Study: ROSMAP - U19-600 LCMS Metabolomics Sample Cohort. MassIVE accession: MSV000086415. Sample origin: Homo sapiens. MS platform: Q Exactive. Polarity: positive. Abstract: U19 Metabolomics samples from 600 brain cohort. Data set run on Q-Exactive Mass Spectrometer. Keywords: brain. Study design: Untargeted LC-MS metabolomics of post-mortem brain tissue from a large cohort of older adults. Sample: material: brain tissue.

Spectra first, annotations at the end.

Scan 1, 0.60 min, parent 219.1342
strong (>30%): 90.0555 [C3H8NO2+] 202.1075 [C9H16NO4+ (loss of NH3)]
medium (5-30%): 184.0970 [C9H14NO3+ (loss of H2O + NH3)] 116.0346 [C4H6NO3+] 132.1021 [C6H14NO2+ (loss of C3H5NO2)] 60.0452 [C2H6NO+] 124.0760 [C7H10NO+ (loss of C2H9NO3)] 86.0970 [C5H12N+] 72.0451 [C3H6NO+] 85.0654 [C5H9O+] 103.0758 [C5H11O2+] 98.0242 [C4H4NO2+] 173.1286 [C8H17N2O2+ (loss of CH2O2)] 142.0864 [C7H12NO2+ (loss of C2H7NO2)]
Scan 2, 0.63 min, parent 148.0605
strong (>30%): 84.0450 [C4H6NO+ (loss of CH2O2 + H2O)] 102.0554 [C4H8NO2+ (loss of CH2O2)] 130.0501 [C5H8NO3+ (loss of H2O)]
medium (5-30%): 130.9666 148.0605 [precursor] 107.9508 85.0484
Scan 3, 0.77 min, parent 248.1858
strong (>30%): 86.0971 185.1174 [C10H17O3+ (loss of C2H9NO)] 155.1068 [C9H15O2+ (loss of C3H11NO2)] 109.0652 [C7H9O+] 167.1068 [C10H15O2+ (loss of C2H11NO2)] 88.0400 224.9275 132.1021 127.0757 [C7H11O2+] 201.1235
medium (5-30%): 141.1023 85.0654 [C5H9O+] 208.9438 187.1083 133.1056 97.0653 [C6H9O+] 166.0863 110.0686 125.0964 [C8H13O+] 95.0861 [C7H11+] 226.9232 113.0966 [C7H13O+]
Scan 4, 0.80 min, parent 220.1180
strong (>30%): 185.0810 [C9H13O4+ (loss of H2O + NH3)] 167.0703 [C9H11O3+ (loss of 2 H2O + NH3)] 130.0501 155.1069 121.0651 [C8H9O+ (loss of CH9NO4)]
medium (5-30%): 143.0704 [C7H11O3+ (loss of C2H7NO2)] 109.0652 [C7H9O+] 125.0600 [C7H9O2+ (loss of C2H9NO3)] 149.0600 [C9H9O2+ (loss of H9NO3)] 139.0755 [C8H11O2+ (loss of CH7NO3)] 106.0503 127.0756 [C7H11O2+ (loss of C2H7NO3)] 84.0451 104.9928 88.0399 186.0841 184.0607 62.9825 185.1173 168.0741 141.0911 [C8H13O2+ (loss of CH5NO3)] 97.0653 [C6H9O+]
Scan 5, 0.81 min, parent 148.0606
strong (>30%): 84.0450 [C4H6NO+ (loss of CH2O2 + H2O)] 130.0501 [C5H8NO3+ (loss of H2O)] 102.0554 [C4H8NO2+ (loss of CH2O2)]
medium (5-30%): 130.9666 107.9508 148.0605 [precursor] 89.9404 125.9612
weak (<5%): 85.0484
Scan 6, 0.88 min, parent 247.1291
strong (>30%): 86.0970 [C5H12N+] 201.1234 [C9H17N2O3+ (loss of CH2O2)] 132.1021 [C6H14NO2+] 224.9274 88.0399 [C3H6NO2+] 61.0404 128.9874 166.0862 [C9H12NO2+ (loss of CH7NO3)] 167.1067 141.1023 [C7H13N2O+] 124.0872 187.1080 [C8H15N2O3+ (loss of C2H4O2)] 156.9823
medium (5-30%): 169.0862 [C9H13O3+ (loss of CH6N2O2)] 212.0922 [C10H14NO4+ (loss of H2O + NH3)] 126.0916 [C7H12NO+] 85.0655 [C5H9O+] 213.1125 195.1017 201.9799 185.1172 183.1135 [C9H15N2O2+ (loss of CH2O2 + H2O)]
Scan 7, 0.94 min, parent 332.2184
strong (>30%): 86.0971 [C5H12N+] 185.1650 [C10H21N2O+] 72.0815 [C4H10N+] 213.1599 [C11H21N2O2+]
medium (5-30%): 186.1685 136.0620 201.1236 [C9H17N2O3+] 219.1343 [C9H19N2O4+] 87.1004 149.0600 [C9H9O2+]
weak (<5%): 120.0660 [C4H10NO3+] 214.1636 89.0714 [C3H9N2O+]
Scan 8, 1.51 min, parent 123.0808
strong (>30%): 79.0186 [C5H3O+ (loss of C3H8)] 88.0238 123.0807 [precursor]
medium (5-30%): 70.0133 81.0706 [C6H9+ (loss of C2H2O)] 56.9656 95.0861 [C7H11+ (loss of CO)] 95.0497 [C6H7O+ (loss of C2H4)] 55.9352 100.0248 67.0550 [C5H7+ (loss of C3H4O)] 96.0448 79.0550 [C6H7+ (loss of C2H4O)]
Scan 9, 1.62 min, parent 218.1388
strong (>30%): 183.1017 [C10H15O3+ (loss of H2O + NH3)]
medium (5-30%): 99.0445 [C5H7O2+] 165.0911 [C10H13O2+ (loss of 2 H2O + NH3)] 184.1050 155.1067 [C9H15O2+ (loss of CH5NO2)] 176.9720 127.0755 [C7H11O2+ (loss of C3H9NO2)] 137.0962 [C9H13O+ (loss of CH7NO3)] 123.0807 [C8H11O+ (loss of C2H9NO3)]
weak (<5%): 128.9509 141.0911 [C8H13O2+ (loss of C2H7NO2)]
Scan 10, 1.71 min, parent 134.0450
strong (>30%): 74.0244 [C2H4NO2+ (loss of C2H4O2)] 88.0399 [C3H6NO2+ (loss of CH2O2)] 55.9352
medium (5-30%): 90.9483 125.0030 116.0348 [C4H6NO3+ (loss of H2O)] 107.9509 106.9924 97.0082 72.9379 115.9644 126.9558 92.9009 134.0450 [precursor]
weak (<5%): 59.0499 [C3H7O+ (loss of CHNO3)] 78.9977
Scan 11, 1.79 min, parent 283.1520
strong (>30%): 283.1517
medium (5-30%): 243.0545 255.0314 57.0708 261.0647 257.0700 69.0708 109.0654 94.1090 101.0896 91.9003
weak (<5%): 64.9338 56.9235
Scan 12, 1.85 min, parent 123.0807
strong (>30%): 123.0808 [precursor] 79.0186 [C5H3O+ (loss of C3H8)] 88.0238 95.0861 [C7H11+ (loss of CO)] 55.9352
medium (5-30%): 95.0497 [C6H7O+ (loss of C2H4)] 79.0549 [C6H7+ (loss of C2H4O)] 100.0249 81.0706 [C6H9+ (loss of C2H2O)] 67.0550 [C5H7+ (loss of C3H4O)] 70.0134 56.9657 96.0451 97.0082 93.0706 [C7H9+ (loss of CH2O)] 80.0501 81.0152 64.9281 118.0353 97.0290 105.0703 [C8H9+ (loss of H2O)]
weak (<5%): 97.0654 [C6H9O+ (loss of C2H2)]
Scan 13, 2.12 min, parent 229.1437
strong (>30%): 95.0497 [C6H7O+] 153.0911 [C9H13O2+ (loss of C3H8O2)] 99.0446 [C5H7O2+]
medium (5-30%): 169.1224 [C10H17O2+ (loss of C2H4O2)] 109.0652 [C7H9O+] 96.0530 135.0806 [C9H11O+ (loss of C3H10O3)] 151.1119 [C10H15O+ (loss of C2H6O3)]
Scan 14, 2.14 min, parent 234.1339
strong (>30%): 153.0910 [C9H13O2+ (loss of CH7NO3)] 193.9302 171.1016 [C9H15O3+ (loss of CH5NO2)] 135.0805 [C9H11O+ (loss of CH9NO4)] 211.9406 199.0963 [C10H15O4+ (loss of H2O + NH3)]
medium (5-30%): 113.9640 107.0859 [C8H11+] 181.0861 [C10H13O3+ (loss of 2 H2O + NH3)] 188.9247 201.1122 217.1078 [C10H17O5+ (loss of NH3)] 170.9145 93.0706 [C7H9+] 125.0966 [C8H13O+] 154.0947 155.0706 [C8H11O3+ (loss of C2H9NO2)] 111.0810 [C7H11O+] 199.1334 81.0706 [C6H9+] 137.0967 [C9H13O+ (loss of CH7NO4)] 136.0839
Scan 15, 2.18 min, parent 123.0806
strong (>30%): 79.0185 [C5H3O+ (loss of C3H8)] 123.0807 [precursor] 88.0238 95.0861 [C7H11+ (loss of CO)] 70.0133
medium (5-30%): 100.0248 67.0550 [C5H7+ (loss of C3H4O)] 81.0705 [C6H9+ (loss of C2H2O)] 56.9656 95.0497 [C6H7O+ (loss of C2H4)] 55.9352 96.0450 79.0550 [C6H7+ (loss of C2H4O)] 64.9281 55.0550 [C4H7+ (loss of C4H4O)] 90.0202 93.0704 [C7H9+ (loss of CH2O)]
weak (<5%): 97.0289 84.0452 82.0145 105.0704 [C8H9+ (loss of H2O)]
Scan 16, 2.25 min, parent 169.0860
strong (>30%): 123.0807 [C8H11O+ (loss of CH2O2)] 95.0860 [C7H11+ (loss of C2H2O3)]
medium (5-30%): 169.0859 [precursor] 151.0754 [C9H11O2+ (loss of H2O)] 81.0705 [C6H9+ (loss of C3H4O3)] 79.0549 [C6H7+ (loss of C3H6O3)] 105.0703 [C8H9+ (loss of CH2O2 + H2O)] 125.0599 [C7H9O2+ (loss of C2H4O)] 97.0653 [C6H9O+ (loss of C3H4O2)] 124.0840 109.0652 [C7H9O+ (loss of C2H4O2)]
weak (<5%): 67.0549 [C5H7+] 96.0894 143.0703
Scan 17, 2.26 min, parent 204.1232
strong (>30%): 123.0807 [C8H11O+ (loss of CH7NO3)] 151.0754 [C9H11O2+ (loss of 2 H2O + NH3)] 169.0860 [C9H13O3+ (loss of H2O + NH3)] 187.0966 [C9H15O4+ (loss of NH3)]
medium (5-30%): 141.0911 [C8H13O2+ (loss of CH5NO2)] 95.0860 [C7H11+] 81.0705 [C6H9+] 105.0703 [C8H9+ (loss of CH9NO4)] 143.1067 [C8H15O2+ (loss of CH3NO2)] 152.0788 171.1016 124.0840 170.0893 128.9510 109.0652 [C7H9O+ (loss of C2H9NO3)] 188.1000 163.9403 176.9720
weak (<5%): 79.0549 [C6H7+]
Scan 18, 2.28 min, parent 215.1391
strong (>30%): 155.1068 [C9H15O2+ (loss of CH4N2O)] 215.1392 [precursor]
medium (5-30%): 61.0405 181.0860 85.0403 [C3H5N2O+] 95.0861 [C7H11+] 109.1017 [C8H13+] 137.0963 [C9H13O+ (loss of CH6N2O2)] 156.1101 67.0550 [C5H7+] 172.1330 [C9H18NO2+ (loss of HNCO)] 154.1227 [C9H16NO+ (loss of CH3NO2)] 97.0653 [C6H9O+] 199.0967 173.1174 [C9H17O3+ (loss of CH2N2)] 93.0704 [C7H9+] 95.0496 [C6H7O+] 99.0445 [C5H7O2+]
weak (<5%): 71.0499 [C4H7O+] 71.0135 [C3H3O2+] 163.0755 70.0295 [C3H4NO+]
Scan 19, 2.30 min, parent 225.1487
strong (>30%): 123.1171 [C9H15+] 85.0290 [C4H5O2+]
medium (5-30%): 207.1380 [C13H19O2+ (loss of H2O)] 149.0963 [C10H13O+ (loss of C3H8O2)] 109.1016 [C8H13+] 121.1015 [C9H13+] 123.0807 [C8H11O+] 81.0705 [C6H9+] 124.1203 147.1170 [C11H15+ (loss of C2H6O3)] 107.0859 [C8H11+] 125.0599 [C7H9O2+] 95.0861 [C7H11+] 166.0864 119.0859 [C9H11+] 99.0446 [C5H7O2+] 105.0704 [C8H9+] 189.1279 [C13H17O+ (loss of 2 H2O)]
weak (<5%): 93.0704 [C7H9+] 151.1117 [C10H15O+ (loss of C3H6O2)] 165.1275 [C11H17O+ (loss of C2H4O2)] 147.0807 [C10H11O+ (loss of C3H10O2)]
Scan 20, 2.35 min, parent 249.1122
strong (>30%): 249.1121 [precursor]
medium (5-30%): 159.0805 [C11H11O+ (loss of C3H6O3)] 187.0754 [C12H11O2+ (loss of C2H6O2)] 131.0857 [C10H11+] 215.0916 189.0910 [C12H13O2+ (loss of C2H4O2)] 215.1279 197.1175 179.0702 [C10H11O3+ (loss of C4H6O)] 129.0701 [C10H9+] 161.0962 [C11H13O+ (loss of C3H4O3)] 231.1019 [C14H15O3+ (loss of H2O)] 204.0782 [C12H12O3+•] 151.0754 [C9H11O2+ (loss of C5H6O2)] 72.0816 155.1066 208.9436 123.0807 [C8H11O+]
weak (<5%): 171.0805 [C12H11O+ (loss of C2H6O3)] 157.0649 [C11H9O+ (loss of C3H8O3)] 81.0705 [C6H9+] 197.0808 [C10H13O4+ (loss of C4H4)]

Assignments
1 (219.1342): Ion C9H19N2O4+, likely [M+H]+ of C9H18N2O4; structure open. Class: Carboxylic acids and derivatives.
Ranked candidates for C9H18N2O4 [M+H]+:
Pantothenamide, CC(C)(CO)C(O)C(=O)NCCC(N)=O: 0.47
CC(C)(CN)C(O)C(=O)NCCC(=O)O: 0.04
none of these: 0.49
2 (148.0605): Putatively glutamic acid (C5H9NO4, [M+H]+): NC(CCC(=O)O)C(=O)O. Belongs to Organic acids and derivatives > Carboxylic acids and derivatives.
3 (248.1858): Composition C12H26NO4+; not identified further.
4 (220.1180): Composition C9H18NO5+; not identified further.
5 (148.0606): [M+H]+ of glutamic acid (C5H9NO4); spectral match. NC(CCC(=O)O)C(=O)O. Class: Carboxylic acids and derivatives.
6 (247.1291): Ion C10H19N2O5+, likely [M+H]+ of C10H18N2O5; structure open. Class: Carboxylic acids and derivatives.
Ranked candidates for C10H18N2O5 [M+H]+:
Asp-Ile, CCC(C)C(NC(=O)C(N)CC(=O)O)C(=O)O: 0.15
aspartylleucine, CC(C)CC(NC(=O)C(N)CC(=O)O)C(=O)O: 0.07
none of these: 0.78
7 (332.2184): Ion C15H30N3O5+, likely [M+H]+ of C15H29N3O5; structure open.
Ranked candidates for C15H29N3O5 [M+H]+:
Leu-Val-Thr, CC(C)CC(N)C(=O)NC(C(=O)NC(C(=O)O)C(C)O)C(C)C: 0.09
Ile-Val-Thr, CCC(C)C(N)C(=O)NC(C(=O)NC(C(=O)O)C(C)O)C(C)C: 0.03
none of these: 0.88
8 (123.0808): Ion C8H11O+, likely [M+H]+ of C8H10O; structure open.
9 (218.1388): Composition C10H20NO4+; not identified further.
10 (134.0450): [M+H]+ of C4H7NO4: Aspartic acid, NC(CC(=O)O)C(=O)O. Class: Carboxylic acids and derivatives.
Ranked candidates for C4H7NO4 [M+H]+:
Aspartic acid, NC(CC(=O)O)C(=O)O: 0.95
none of these: 0.05
11 (283.1520): No confident match or formula.
12 (123.0807): Ion C8H11O+, likely [M+H]+ of C8H10O; structure open.
13 (229.1437): Ion C12H21O4+, likely [M+H]+ of C12H20O4; structure open.
14 (234.1339): Ion C10H20NO5+, likely [M+NH4]+ of C10H16O5; structure open.
15 (123.0806): Ion C8H11O+, likely [M+H]+ of C8H10O; structure open.
16 (169.0860): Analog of Terrein (CCCC1CC(=O)C(=O)C1=O); mass difference +14.0157, +CH2. Ion C9H13O3+, neutral C9H12O3. Probably one more CH2 (methylated form or homolog); the site is not known. The formula is firmer than the structure. Co-elutes with 17, which gives this ion as a fragment: possibly formed in the source.
17 (204.1232): Composition C9H18NO4+; not identified further.
18 (215.1391): Ion C10H19N2O3+, likely [M+H]+ of C10H18N2O3; structure open.
19 (225.1487): Composition C13H21O3+; not identified further.
20 (249.1122): Composition C14H17O4+; not identified further.
